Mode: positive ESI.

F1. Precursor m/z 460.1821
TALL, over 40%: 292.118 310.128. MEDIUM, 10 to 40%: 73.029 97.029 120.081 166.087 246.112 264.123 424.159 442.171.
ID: Likely formula C20H29NO11 ([M+H]+, ion C20H30NO11+). (p = 0.99). RT = 0.6 min.
Candidates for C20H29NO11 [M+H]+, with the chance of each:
- 15% O=C(O)C(Cc1ccccc1)NCC1(O)OCC(O)C(OC2OCC(O)C(O)C2O)C1O (in silico)
- 5% O=C(O)C(Cc1ccccc1)NCC1(O)OCC(OC2OCC(O)C(O)C2O)C(O)C1O (in silico)
- 80% not listed
Peak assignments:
- 442.171 C20H28NO10+ (loss of H2O)
- 424.159 C20H26NO9+ (loss of 2 H2O)
- 310.128 C15H20NO6+ (loss of C5H10O5)
- 292.118 C15H18NO5+ (loss of C5H12O6)
- 264.123 C14H18NO4+ (loss of C6H12O7)
- 246.112 C14H16NO3+
- 166.087 C9H12NO2+
- 120.081 C8H10N+
- 97.029 C5H5O2+
- 73.029 C3H5O2+

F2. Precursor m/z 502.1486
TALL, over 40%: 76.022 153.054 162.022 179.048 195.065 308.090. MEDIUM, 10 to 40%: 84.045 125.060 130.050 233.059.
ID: Likely formula C20H27N3O10S ([M+H]+, ion C20H28N3O10S+). Class: Carboxylic acids and derivatives. (p = 1.00). RT = 0.7 min.
Peak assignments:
- 195.065 C10H11O4+
- 162.022 C5H8NO3S+
- 153.054 C8H9O3+
- 130.050 C5H8NO3+
- 125.060 C7H9O2+
- 84.045 C4H6NO+
- 76.022 C2H6NS+

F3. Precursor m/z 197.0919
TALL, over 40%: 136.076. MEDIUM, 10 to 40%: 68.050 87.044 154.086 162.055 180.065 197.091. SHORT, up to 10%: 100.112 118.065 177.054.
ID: Likely formula C9H12N2O3 ([M+H]+, ion C9H13N2O3+). (p = 0.92). RT = 0.7 min.
Candidates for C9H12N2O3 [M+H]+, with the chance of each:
- 10% NC(=O)c1ccn(CCCC(=O)O)c1 (in silico)
- 4% NC(=O)c1cccn1CCCC(=O)O (in silico)
- 86% not listed
Peak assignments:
- 197.091 C9H13N2O3+ (precursor)
- 180.065 C9H10NO3+ (loss of NH3)
- 162.055 C9H8NO2+ (loss of H2O + NH3)
- 154.086 C8H12NO2+ (loss of HNCO)
- 136.076 C8H10NO+ (loss of CH3NO2)
- 87.044 C4H7O2+ (loss of C5H6N2O)
- 68.050 C4H6N+ (loss of C5H7NO3)

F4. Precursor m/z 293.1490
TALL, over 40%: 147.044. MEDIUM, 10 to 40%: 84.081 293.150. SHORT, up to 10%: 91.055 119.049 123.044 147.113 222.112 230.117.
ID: Likely formula C15H20N2O4 ([M+H]+, ion C15H21N2O4+). Class: Cinnamic acids and derivatives. (p = 0.98). RT = 0.8 min.
Candidates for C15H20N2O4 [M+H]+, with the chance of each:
- 25% NC(CCCCNC(=O)C=Cc1ccc(O)cc1)C(=O)O (in silico)
- 75% not listed
Peak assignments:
- 293.150 C15H21N2O4+ (precursor)
- 230.117 C14H16NO2+ (loss of CH5NO2)
- 222.112 C12H16NO3+ (loss of C3H5NO)
- 147.113 C6H15N2O2+ (loss of C9H6O2)
- 147.044 C9H7O2+ (loss of C6H14N2O2)
- 123.044 C7H7O2+ (loss of C8H14N2O2)
- 119.049 C8H7O+ (loss of C7H14N2O3)
- 84.081 C5H10N+

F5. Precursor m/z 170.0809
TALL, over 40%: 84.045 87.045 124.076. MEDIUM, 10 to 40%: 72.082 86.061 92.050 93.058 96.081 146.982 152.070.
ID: Ion formula C8H12NO3+; adduct and structure open. Possibly formed in the source. (p = 0.99). RT = 0.8 min.
Peak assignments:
- 152.070 C8H10NO2+ (loss of H2O)
- 124.076 C7H10NO+ (loss of CH2O2)
- 96.081 C6H10N+ (loss of C2H2O3)
- 93.058 C6H7N+•
- 92.050 C6H6N+ (loss of C2H6O3)
- 87.045 C4H7O2+ (loss of C4H5NO)
- 86.061 C4H8NO+ (loss of C4H4O2)
- 84.045 C4H6NO+ (loss of C4H6O2)
- 72.082 C4H10N+ (loss of C4H2O3)

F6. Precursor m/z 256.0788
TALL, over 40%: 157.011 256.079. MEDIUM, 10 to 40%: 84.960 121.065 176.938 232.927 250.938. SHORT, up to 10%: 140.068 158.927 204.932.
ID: Likely formula C9H15NO6 ([M+Na]+, ion C9H15NNaO6+). Class: Carboxylic acids and derivatives. (p = 0.95). RT = 0.8 min.
Candidates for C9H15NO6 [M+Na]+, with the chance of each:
- 46% CC(C)C(NC(=O)C(O)CC(=O)O)C(=O)O
- 8% 2-(2-amino-3-methylbutanoyl)oxybutanedioic acid, CC(C)C(N)C(=O)OC(CC(=O)O)C(=O)O
- 6% CC(C)C(NC(=O)CC(O)C(=O)O)C(=O)O
- 6% 2-[[2-(carboxymethoxy)acetyl]amino]-3-methylbutanoic acid, CC(C)C(NC(=O)COCC(=O)O)C(=O)O (in silico)
- 34% not listed
Peak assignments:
- 256.079 C9H15NNaO6+ (precursor)
- 157.011 C4H6NaO5+ (loss of C5H9NO)
- 140.068 C5H11NNaO2+ (loss of C4H4O4)
- 121.065 C8H9O+ (loss of CH6NNaO5)

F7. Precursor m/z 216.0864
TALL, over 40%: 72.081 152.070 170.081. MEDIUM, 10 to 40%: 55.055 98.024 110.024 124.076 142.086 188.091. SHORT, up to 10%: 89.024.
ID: Ion formula C9H14NO5+; adduct and structure open. Class: Carboxylic acids and derivatives. (p = 1.00). RT = 0.8 min.
Peak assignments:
- 188.091 C8H14NO4+ (loss of CO)
- 170.081 C8H12NO3+ (loss of CH2O2)
- 152.070 C8H10NO2+ (loss of CH2O2 + H2O)
- 142.086 C7H12NO2+ (loss of C2H2O3)
- 124.076 C7H10NO+ (loss of C2H4O4)
- 110.024 C5H4NO2+ (loss of C4H10O3)
- 98.024 C4H4NO2+ (loss of C5H10O3)
- 89.024 C3H5O3+ (loss of C6H9NO2)
- 72.081 C4H10N+ (loss of C5H4O5)
- 55.055 C4H7+ (loss of C5H7NO5)

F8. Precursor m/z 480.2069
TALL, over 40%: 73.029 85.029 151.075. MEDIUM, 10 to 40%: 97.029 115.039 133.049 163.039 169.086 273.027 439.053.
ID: Likely formula C20H30O12 ([M+NH4]+, ion C20H34NO12+). Class: Organooxygen compounds. (p = 0.98). RT = 0.9 min.
Candidates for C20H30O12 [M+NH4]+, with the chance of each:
- 4% COc1ccc(CCOC2OC(COC3OCC(O)C(O)C3O)C(O)C(O)C2O)cc1O (in silico)
- 4% COc1cc(CCOC2OC(COC3OCC(O)C(O)C3O)C(O)C(O)C2O)ccc1O (in silico)
- 3% COc1cc(CCO)ccc1OC1OC(COC2OCC(O)C(O)C2O)C(O)C(O)C1O (in silico)
- 89% not listed
Peak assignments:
- 169.086 C9H13O3+
- 163.039 C9H7O3+
- 151.075 C9H11O2+
- 133.049 C5H9O4+
- 115.039 C5H7O3+
- 97.029 C5H5O2+
- 85.029 C4H5O2+
- 73.029 C3H5O2+

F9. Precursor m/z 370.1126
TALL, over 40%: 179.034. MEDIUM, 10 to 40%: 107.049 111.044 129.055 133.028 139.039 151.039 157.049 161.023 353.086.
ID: Likely formula C16H16O9 ([M+NH4]+, ion C16H20NO9+). (p = 0.99). RT = 1.1 min.
Candidates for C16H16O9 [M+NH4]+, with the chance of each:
- 18% Chlorogenoquinone (Not validated), O=C(C=CC1=CC(=O)C(=O)C=C1)OC1CC(O)(C(=O)O)CC(O)C1O
- 82% not listed
Peak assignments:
- 353.086 C16H17O9+ (loss of NH3)
- 179.034 C9H7O4+ (loss of C7H13NO5)
- 161.023 C9H5O3+
- 157.049 C7H9O4+
- 151.039 C8H7O3+
- 139.039 C7H7O3+
- 133.028 C8H5O2+
- 129.055 C6H9O3+
- 111.044 C6H7O2+
- 107.049 C7H7O+

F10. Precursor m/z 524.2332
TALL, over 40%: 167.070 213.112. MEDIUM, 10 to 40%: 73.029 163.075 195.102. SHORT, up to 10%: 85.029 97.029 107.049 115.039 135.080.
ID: Likely formula C22H34O13 ([M+NH4]+, ion C22H38NO13+). (p = 1.00). RT = 1.1 min.
Candidates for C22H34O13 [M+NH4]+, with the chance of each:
- 14% COc1cc(CCCO)cc(OC)c1OC1OC(COC2OCC(O)C(O)C2O)C(O)C(O)C1O (in silico)
- 86% not listed
Peak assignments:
- 213.112 C11H17O4+
- 195.102 C11H15O3+
- 167.070 C9H11O3+
- 163.075 C10H11O2+
- 135.080 C9H11O+
- 115.039 C5H7O3+
- 107.049 C7H7O+
- 97.029 C5H5O2+
- 85.029 C4H5O2+
- 73.029 C3H5O2+

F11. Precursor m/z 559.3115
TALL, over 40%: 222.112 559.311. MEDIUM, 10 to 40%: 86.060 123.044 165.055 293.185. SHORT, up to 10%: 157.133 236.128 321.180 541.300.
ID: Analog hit: Kukoamine B | NCCCN(CCCCNCCCNC(=O)CCc1ccc(O)c(O)c1)C(=O)CCc1ccc(O)c(O)c1 | [M+H]+ | delta +27.9949 | +CO. Formula C29H42N4O7, [M+H]+. Treat the relationship as a lead only. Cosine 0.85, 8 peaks. RT = 1.1 min.
Peak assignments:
- 559.311 C29H43N4O7+ (precursor)
- 293.185 C16H25N2O3+
- 222.112 C12H16NO3+
- 165.055 C9H9O3+
- 157.133 C8H17N2O+
- 123.044 C7H7O2+
- 86.060 C4H8NO+

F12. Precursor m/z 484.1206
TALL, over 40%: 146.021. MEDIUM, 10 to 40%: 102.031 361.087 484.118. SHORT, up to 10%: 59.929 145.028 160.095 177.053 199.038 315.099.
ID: Likely formula C22H23NO10 ([M+Na]+, ion C22H23NNaO10+). Class: Cinnamic acids and derivatives. (p = 0.91). RT = 1.1 min.
Peak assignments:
- 484.118 C22H23NNaO10+ (precursor)
- 361.087 C16H18NaO8+ (loss of C6H5NO2)
- 177.053 C8H10NaO3+
- 146.021 C6H5NNaO2+
- 145.028 C9H5O2+
- 102.031 C5H5NNa+

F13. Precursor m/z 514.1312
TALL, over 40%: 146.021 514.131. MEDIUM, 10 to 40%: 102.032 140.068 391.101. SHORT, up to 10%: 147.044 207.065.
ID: Likely formula C23H25NO11 ([M+Na]+, ion C23H25NNaO11+). Class: Cinnamic acids and derivatives. Another ion of the same compound would help confirm this. (p = 0.91). RT = 1.1 min.
Peak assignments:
- 514.131 C23H25NNaO11+ (precursor)
- 207.065 C11H11O4+
- 147.044 C9H7O2+
- 146.021 C6H5NNaO2+
- 140.068 C5H11NNaO2+
- 102.032 C5H5NNa+

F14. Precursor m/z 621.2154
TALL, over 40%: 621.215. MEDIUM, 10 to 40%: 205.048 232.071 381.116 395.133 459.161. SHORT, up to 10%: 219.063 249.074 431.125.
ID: Likely formula C28H38O14 ([M+Na]+, ion C28H38NaO14+). Class: Lignan glycosides. (p = 0.98). RT = 1.3 min.
Candidates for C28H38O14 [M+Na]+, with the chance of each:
- 44% COc1cc(C=CCO)cc(OC)c1OC(CO)C(O)c1cc(OC)c(OC2OC(CO)C(O)C(O)C2O)c(OC)c1
- 4% COc1cc(C(O)C(COC2OC(CO)C(O)C(O)C2O)Oc2c(OC)cc(CC=CO)cc2OC)cc(OC)c1O
- 4% COc1cc(OC(CO)C(O)c2cc(OC)c(OC3OC(CO)C(O)C(O)C3O)c(OC)c2)c(OC)cc1C=CCO
- 48% not listed
Peak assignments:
- 621.215 C28H38NaO14+ (precursor)
- 459.161 C22H28NaO9+ (loss of C6H10O5)
- 381.116 C16H22NaO9+
- 249.074 C11H14NaO5+
- 232.071 C11H13NaO4+•
- 219.063 C10H12NaO4+
- 205.048 C9H10NaO4+

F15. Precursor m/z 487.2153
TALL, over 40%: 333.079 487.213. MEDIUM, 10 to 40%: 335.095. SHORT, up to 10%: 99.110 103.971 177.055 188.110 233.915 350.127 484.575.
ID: Likely formula C21H36O11 ([M+Na]+, ion C21H36NaO11+). Class: Fatty Acyls. (p = 0.95). RT = 1.4 min.
Candidates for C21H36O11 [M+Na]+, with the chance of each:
- 8% C=CC(C)(CCC=C(C)CO)OC1OC(COC2OCC(O)C(O)C2O)C(O)C(O)C1O
- 5% C=CC(C)(CCC=C(C)CO)OC1OC(COC2OCC(O)(CO)C2O)C(O)C(O)C1O
- 87% not listed
Peak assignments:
- 487.213 C21H36NaO11+ (precursor)
- 335.095 C11H20NaO10+ (loss of C10H16O)
- 333.079 C11H18NaO10+ (loss of C10H18O)
- 177.055 C10H9O3+

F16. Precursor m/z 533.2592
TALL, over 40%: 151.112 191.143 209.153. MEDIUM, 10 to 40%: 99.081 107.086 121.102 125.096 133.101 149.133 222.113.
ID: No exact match. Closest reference: Eriojaposide A, CC1=CC(=O)CC(C)(C)C1C=CC(C)OC1OC(COC2OCC(O)C(O)C2O)C(O)C(O)C1O ([M+H]+ 503.2487), shifted by +30.0106 (+CH2O). Ion C25H41O12+, neutral C25H40O12. The link is tentative. RT = 1.5 min.
Peak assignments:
- 209.153 C13H21O2+
- 191.143 C13H19O+
- 151.112 C10H15O+
- 149.133 C11H17+
- 133.101 C10H13+
- 125.096 C8H13O+
- 121.102 C9H13+
- 107.086 C8H11+
- 99.081 C6H11O+

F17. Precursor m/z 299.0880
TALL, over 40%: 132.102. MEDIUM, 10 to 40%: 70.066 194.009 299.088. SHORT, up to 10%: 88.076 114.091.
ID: Likely formula C13H18N2O2S2 ([M+H]+, ion C13H19N2O2S2+). Class: Benzothiazoles. (p = 0.98). RT = 1.5 min.
Candidates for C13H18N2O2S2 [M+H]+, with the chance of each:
- 21% OCCN(CCO)CCSc1nc2ccccc2s1 (in silico)
- 79% not listed
Peak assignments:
- 299.088 C13H19N2O2S2+ (precursor)
- 194.009 C9H8NS2+ (loss of C4H11NO2)
- 132.102 C6H14NO2+ (loss of C7H5NS2)
- 114.091 C6H12NO+ (loss of C7H7NOS2)
- 88.076 C4H10NO+
- 70.066 C4H8N+

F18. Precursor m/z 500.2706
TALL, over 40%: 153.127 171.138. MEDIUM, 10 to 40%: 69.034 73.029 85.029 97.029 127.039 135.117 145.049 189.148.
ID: Likely formula C21H38O12 ([M+NH4]+, ion C21H42NO12+). (p = 0.99). RT = 1.6 min.
Peak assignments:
- 189.148 C10H21O3+
- 171.138 C10H19O2+
- 153.127 C10H17O+
- 145.049 C6H9O4+
- 135.117 C10H15+
- 127.039 C6H7O3+
- 97.029 C5H5O2+
- 85.029 C4H5O2+
- 73.029 C3H5O2+
- 69.034 C4H5O+

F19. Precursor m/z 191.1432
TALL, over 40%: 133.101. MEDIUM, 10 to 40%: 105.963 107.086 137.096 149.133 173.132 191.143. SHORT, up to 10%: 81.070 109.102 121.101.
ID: Ion formula C13H19O+; adduct and structure open. (p = 1.00). RT = 1.7 min.
Peak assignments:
- 191.143 C13H19O+ (precursor)
- 173.132 C13H17+ (loss of H2O)
- 149.133 C11H17+ (loss of C2H2O)
- 137.096 C9H13O+ (loss of C4H6)
- 133.101 C10H13+ (loss of C3H6O)
- 121.101 C9H13+ (loss of C4H6O)
- 109.102 C8H13+ (loss of C5H6O)
- 107.086 C8H11+ (loss of C5H8O)
- 81.070 C6H9+ (loss of C7H10O)

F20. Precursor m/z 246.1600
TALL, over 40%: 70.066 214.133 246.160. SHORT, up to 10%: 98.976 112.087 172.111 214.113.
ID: C14H20N3O+ fits the precursor and fragments; [M+H]+ of C14H19N3O. Structure not assigned. RT = 1.7 min.
Peak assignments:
- 246.160 C14H20N3O+ (precursor)
- 214.133 C13H16N3+ (loss of CH4O)
- 112.087 C5H10N3+ (loss of C9H10O)
- 70.066 C4H8N+ (loss of C10H12N2O)

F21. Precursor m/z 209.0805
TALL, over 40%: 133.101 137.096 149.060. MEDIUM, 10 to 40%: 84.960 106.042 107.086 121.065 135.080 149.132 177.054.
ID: Ion formula C11H13O4+; adduct and structure open. (p = 1.00). RT = 1.7 min.
Peak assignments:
- 177.054 C10H9O3+ (loss of CH4O)
- 149.060 C9H9O2+ (loss of C2H4O2)
- 137.096 C9H13O+ (loss of C2O3)
- 135.080 C9H11O+ (loss of C2H2O3)
- 121.065 C8H9O+ (loss of C3H4O3)
- 107.086 C8H11+ (loss of C3H2O4)
- 106.042 C7H6O+•

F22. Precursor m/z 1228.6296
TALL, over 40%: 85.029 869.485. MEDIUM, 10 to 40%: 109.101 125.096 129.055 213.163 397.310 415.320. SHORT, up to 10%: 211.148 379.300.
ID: Ion formula C57H98NO27+; adduct and structure open. Class: Steroids and steroid derivatives. (p = 0.92). RT = 1.9 min.
Peak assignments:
- 415.320 C27H43O3+
- 397.310 C27H41O2+
- 379.300 C27H39O+
- 213.163 C16H21+
- 211.148 C16H19+
- 129.055 C6H9O3+
- 125.096 C8H13O+
- 109.101 C8H13+
- 85.029 C4H5O2+

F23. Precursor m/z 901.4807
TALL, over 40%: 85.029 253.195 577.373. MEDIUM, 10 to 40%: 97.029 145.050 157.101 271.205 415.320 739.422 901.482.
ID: Ion formula C45H73O18+; adduct and structure open. Class: Steroids and steroid derivatives. (p = 0.99). RT = 2.0 min.
Peak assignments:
- 901.482 C45H73O18+ (precursor)
- 739.422 C39H63O13+ (loss of C6H10O5)
- 577.373 C33H53O8+
- 415.320 C27H43O3+
- 271.205 C19H27O+
- 253.195 C19H25+
- 157.101 C12H13+
- 145.050 C6H9O4+
- 97.029 C5H5O2+
- 85.029 C4H5O2+

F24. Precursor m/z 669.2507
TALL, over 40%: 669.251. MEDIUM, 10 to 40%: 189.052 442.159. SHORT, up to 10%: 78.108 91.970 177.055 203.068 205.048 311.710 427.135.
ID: Likely formula C33H42O13 ([M+Na]+, ion C33H42NaO13+). (p = 0.95). RT = 2.0 min.
Candidates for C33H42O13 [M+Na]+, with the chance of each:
- 13% COc1cc(CC2COC(c3cc(OC)c(OC(CO)C(O)c4cc(OC)c(O)c(OC)c4)c(OC)c3)C2CO)cc(OC)c1O (in silico)
- 87% not listed
Peak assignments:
- 669.251 C33H42NaO13+ (precursor)
- 442.159 C22H27NaO8+•
- 427.135 C21H24NaO8+
- 205.048 C9H10NaO4+
- 203.068 C10H12NaO3+
- 189.052 C9H10NaO3+
- 177.055 C10H9O3+

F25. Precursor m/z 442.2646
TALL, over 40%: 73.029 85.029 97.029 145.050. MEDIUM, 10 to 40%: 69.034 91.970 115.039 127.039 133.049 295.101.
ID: [M+NH4]+, C19H36O10, C1(OCCCCCCCC)OC(COC2OCC(O)C(O)C2O)C(O)C(O)C1O, 2-octoxy-6-[[(2S,3R,4S,5R)-3,4,5-trihydroxyoxan-2-yl]oxymethyl]oxane-3,4,5-triol [level 2] Stereochemistry is not determined. Class: Lipids and lipid-like molecules / Fatty Acyls. RT = 2.1 min.
Peak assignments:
- 145.050 C6H9O4+
- 133.049 C5H9O4+
- 127.039 C6H7O3+
- 115.039 C5H7O3+
- 97.029 C5H5O2+
- 85.029 C4H5O2+
- 73.029 C3H5O2+
- 69.034 C4H5O+

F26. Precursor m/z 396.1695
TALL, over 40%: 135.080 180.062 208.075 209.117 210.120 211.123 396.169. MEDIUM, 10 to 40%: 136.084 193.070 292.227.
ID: Unassigned. RT = 2.4 min

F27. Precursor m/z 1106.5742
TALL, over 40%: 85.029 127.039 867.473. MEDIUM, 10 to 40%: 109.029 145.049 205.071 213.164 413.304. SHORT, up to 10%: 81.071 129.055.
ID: Likely formula C53H84O23 ([M+NH4]+, ion C53H88NO23+). Class: Steroids and steroid derivatives. (p = 0.97). RT = 2.5 min.
Peak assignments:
- 867.473 C45H71O16+
- 413.304 C27H41O3+
- 213.164 C16H21+
- 205.071 C8H13O6+
- 145.049 C6H9O4+
- 129.055 C6H9O3+
- 127.039 C6H7O3+
- 109.029 C6H5O2+
- 85.029 C4H5O2+
- 81.071 C6H9+

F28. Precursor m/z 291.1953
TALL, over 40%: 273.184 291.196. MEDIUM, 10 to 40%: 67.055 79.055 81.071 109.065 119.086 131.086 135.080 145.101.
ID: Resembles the [M+H-H2O]+ spectrum of FA 18:3;O2 (m/z 293.2111); the precursor differs by -H2. That gives C18H27O3+. The link is tentative. RT = 3.1 min.
Peak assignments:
- 291.196 C18H27O3+ (precursor)
- 273.184 C18H25O2+ (loss of H2O)
- 145.101 C11H13+ (loss of C7H14O3)
- 135.080 C9H11O+ (loss of C9H16O2)
- 131.086 C10H11+ (loss of C8H16O3)
- 119.086 C9H11+ (loss of C9H16O3)
- 109.065 C7H9O+ (loss of C11H18O2)
- 81.071 C6H9+
- 79.055 C6H7+
- 67.055 C5H7+

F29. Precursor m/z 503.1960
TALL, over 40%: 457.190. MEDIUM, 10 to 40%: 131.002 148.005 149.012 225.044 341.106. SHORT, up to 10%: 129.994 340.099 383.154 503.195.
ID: Not annotated. RT = 3.4 min

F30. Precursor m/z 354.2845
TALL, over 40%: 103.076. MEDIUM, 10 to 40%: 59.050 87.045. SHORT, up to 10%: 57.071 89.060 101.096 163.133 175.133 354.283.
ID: Likely formula C17H36O6 ([M+NH4]+, ion C17H40NO6+). Class: Organooxygen compounds. (p = 0.95). RT = 3.9 min.
Candidates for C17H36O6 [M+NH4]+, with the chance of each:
- 42% CCCCOCCOCCOCOCCOCCOCCCC
- 58% not listed
Peak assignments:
- 354.283 C17H40NO6+ (precursor)
- 175.133 C9H19O3+ (loss of C8H21NO3)
- 103.076 C5H11O2+
- 87.045 C4H7O2+
- 59.050 C3H7O+
- 57.071 C4H9+

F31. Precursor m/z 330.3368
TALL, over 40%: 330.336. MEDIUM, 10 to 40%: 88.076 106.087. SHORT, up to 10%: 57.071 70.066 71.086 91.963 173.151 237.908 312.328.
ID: Ion formula C20H44NO2+; adduct and structure open. (p = 1.00). RT = 4.6 min.
Peak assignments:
- 330.336 C20H44NO2+ (precursor)
- 312.328 C20H42NO+ (loss of H2O)
- 71.086 C5H11+
- 57.071 C4H9+

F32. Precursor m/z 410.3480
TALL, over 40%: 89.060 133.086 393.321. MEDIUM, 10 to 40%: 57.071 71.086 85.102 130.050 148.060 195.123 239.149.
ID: Ion formula C21H48NO6+; adduct and structure open. Class: Organooxygen compounds. (p = 0.99). RT = 5.0 min.
Peak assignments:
- 393.321 C21H45O6+ (loss of NH3)
- 239.149 C10H23O6+ (loss of C11H25N)
- 195.123 C8H19O5+
- 85.102 C6H13+
- 71.086 C5H11+
- 57.071 C4H9+

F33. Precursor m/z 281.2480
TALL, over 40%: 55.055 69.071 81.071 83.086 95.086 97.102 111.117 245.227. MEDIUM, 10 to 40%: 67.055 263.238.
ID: Ion formula C18H33O2+; adduct and structure open. Class: Fatty Acyls. (p = 1.00). RT = 5.9 min.
Peak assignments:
- 263.238 C18H31O+ (loss of H2O)
- 245.227 C18H29+ (loss of 2 H2O)
- 111.117 C8H15+ (loss of C10H18O2)
- 97.102 C7H13+ (loss of C11H20O2)
- 95.086 C7H11+ (loss of C11H22O2)
- 83.086 C6H11+ (loss of C12H22O2)
- 81.071 C6H9+
- 69.071 C5H9+
- 67.055 C5H7+
- 55.055 C4H7+

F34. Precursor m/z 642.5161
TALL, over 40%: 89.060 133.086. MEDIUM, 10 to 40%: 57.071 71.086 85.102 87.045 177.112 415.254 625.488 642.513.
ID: Likely formula C33H68O10 ([M+NH4]+, ion C33H72NO10+). Class: Organooxygen compounds. (p = 0.95). RT = 6.3 min.
Candidates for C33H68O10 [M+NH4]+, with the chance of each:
- 30% CCCCCCCCCCCCCCCOCCOCCOCCOCCOCCOCCOCCOCCOCCO
- 70% not listed
Peak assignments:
- 642.513 C33H72NO10+ (precursor)
- 625.488 C33H69O10+ (loss of NH3)
- 415.254 C18H39O10+
- 177.112 C8H17O4+
- 133.086 C6H13O3+
- 89.060 C4H9O2+
- 87.045 C4H7O2+
- 85.102 C6H13+
- 71.086 C5H11+
- 57.071 C4H9+

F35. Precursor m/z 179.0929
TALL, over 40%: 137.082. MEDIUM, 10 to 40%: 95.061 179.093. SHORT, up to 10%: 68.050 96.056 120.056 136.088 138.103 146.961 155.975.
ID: Ion formula C8H11N4O+; adduct and structure open. (p = 0.99). RT = 6.8 min.
Peak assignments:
- 179.093 C8H11N4O+ (precursor)
- 137.082 C6H9N4+ (loss of C2H2O)
- 136.088 C7H10N3+ (loss of HNCO)
- 120.056 C6H6N3+ (loss of C2H5NO)
- 96.056 C4H6N3+ (loss of C4H5NO)
- 95.061 C5H7N2+ (loss of C3H4N2O)
- 68.050 C4H6N+ (loss of C4H5N3O)

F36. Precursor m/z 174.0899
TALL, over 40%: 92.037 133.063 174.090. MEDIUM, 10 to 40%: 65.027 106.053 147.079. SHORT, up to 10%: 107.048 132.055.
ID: Not annotated. RT = 7.4 min

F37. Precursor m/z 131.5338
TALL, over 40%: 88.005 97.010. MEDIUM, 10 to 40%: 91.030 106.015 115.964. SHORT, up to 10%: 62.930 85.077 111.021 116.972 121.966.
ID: Unknown. RT = 7.6 min

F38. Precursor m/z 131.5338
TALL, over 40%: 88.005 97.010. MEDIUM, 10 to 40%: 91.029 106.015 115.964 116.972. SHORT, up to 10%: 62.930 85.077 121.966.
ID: Not annotated. RT = 7.7 min

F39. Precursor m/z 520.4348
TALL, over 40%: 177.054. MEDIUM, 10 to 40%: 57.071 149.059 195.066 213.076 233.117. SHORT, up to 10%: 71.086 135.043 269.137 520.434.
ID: Likely formula C32H54O4 ([M+NH4]+, ion C32H58NO4+). (p = 0.95). RT = 7.8 min.
Peak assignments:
- 520.434 C32H58NO4+ (precursor)
- 233.117 C14H17O3+
- 195.066 C10H11O4+
- 177.054 C10H9O3+
- 149.059 C9H9O2+
- 135.043 C8H7O2+
- 71.086 C5H11+
- 57.071 C4H9+

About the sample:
Sample origin: Solanum tuberosum
Mass spectrometer: Orbitrap
Extract: methanol with 1% acetic acid
Material: tuber skin (periderm)
